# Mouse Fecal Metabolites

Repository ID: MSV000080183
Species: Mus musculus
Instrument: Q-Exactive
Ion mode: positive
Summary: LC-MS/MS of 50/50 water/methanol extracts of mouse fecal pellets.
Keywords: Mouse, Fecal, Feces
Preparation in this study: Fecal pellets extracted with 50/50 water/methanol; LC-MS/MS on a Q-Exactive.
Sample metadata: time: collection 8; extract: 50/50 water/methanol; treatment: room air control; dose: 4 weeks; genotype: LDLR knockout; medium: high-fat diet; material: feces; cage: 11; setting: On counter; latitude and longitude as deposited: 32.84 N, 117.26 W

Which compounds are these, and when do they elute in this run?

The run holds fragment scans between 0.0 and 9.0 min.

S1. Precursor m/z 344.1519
- ++ (5-20%): 107.0855 [C8H11+],121.1013 [C9H13+],126.0220 [C2H8NO3S+],135.0805 [C9H11O+],149.0960 [C10H13O+],163.1480 [C12H19+],173.1326 [C13H17+],192.1465,193.1590 [C13H21O+],220.1413,344.1523 [precursor]
- +++ (20-50%): 177.1275 [C12H17O+]
- ++++ (above 50% of base peak): 191.1431 [C13H19O+],219.1378 [C14H19O2+]
S2. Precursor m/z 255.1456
- ++ (5-20%): 70.0653 [C4H8N+],72.0810 [C4H10N+],84.0808 [C5H10N+],123.0552,139.0503 [C6H7N2O2+],142.0476,209.1403 [C10H17N4O+ loss of CH2O2],211.1062,238.0708,255.1478 [precursor]
- +++ (20-50%): 86.0965 [C5H12N+],138.0567,156.0766 [C6H10N3O2+ loss of C5H9NO]
- ++++ (above 50% of base peak): 110.0713 [C5H8N3+]
S3. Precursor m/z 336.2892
- + (below 5%): 86.0964 [C5H12N+],92.0574,183.0845,226.2162 [C14H28NO+],245.2298
- ++ (5-20%): 58.0655 [C3H8N+],124.0758 [C7H10NO+],126.0221,228.2320 [C14H30NO+],244.2265 [C14H30NO2+ loss of C7H8]
- +++ (20-50%): 91.0541 [C7H7+],164.0704,182.0812
- ++++ (above 50% of base peak): 336.2889 [precursor]
S4. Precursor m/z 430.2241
- + (below 5%): 81.0699 [C6H9+],86.0964,108.0112 [C2H6NO2S+],147.1169 [C11H15+],288.2083,412.2153 [C21H34NO5S+ loss of H2O]
- ++ (5-20%): 145.1012 [C11H13+],251.1791 [C19H23+],269.1894 [C19H25O+],287.1996 [C19H27O2+],430.2259 [precursor]
- ++++ (above 50% of base peak): 126.0220 [C2H8NO3S+]
S5. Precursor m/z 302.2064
- + (below 5%): 84.0810,110.0715,145.0991,187.1105,200.1837
- ++ (5-20%): 70.0654 [C4H8N+],72.0810 [C4H10N+],87.0997,116.0705 [C5H10NO2+],159.1150,189.1235 [C8H17N2O3+],227.1754
- +++ (20-50%): 199.1806
- ++++ (above 50% of base peak): 86.0964 [C5H12N+]

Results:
S1 (344.1519): Composition C16H26NO5S+; not identified further. Retention time: 3.0 min.
S2 (255.1456): Formula C11H18N4O3, ion [M+H]+. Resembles histidyl-dl-valine (CC(C)C(NC(=O)C(N)Cc1c[nH]cn1)C(=O)O) but not peak for peak; possibly an isomer. Belongs to Organic acids and derivatives > Carboxylic acids and derivatives. Retention time: 0.7 min.
S3 (336.2892): Composition C21H38NO2+; not identified further. Retention time: 2.9 min.
S4 (430.2241): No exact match. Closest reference: taurohyocholic acid, CC(CCC(=O)NCCS(=O)(=O)O)C1CCC2C3C(O)C(O)C4CC(O)CCC4(C)C3CCC12C ([M+H-H2O]+ 498.2884), shifted by -68.0626 (-C5H8). That gives C21H36NO6S+. The scaffold is a hypothesis. Retention time: 3.1 min.
S5 (302.2064): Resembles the [M+H]+ spectrum of Leucylvaline (CC(C)CC(N)C(=O)NC(C(=O)O)C(C)C, m/z 231.1703); the precursor differs by +C3H5NO. Ion C14H28N3O4+, neutral C14H27N3O4. Treat the relationship as a lead only. Retention time: 1.4 min.
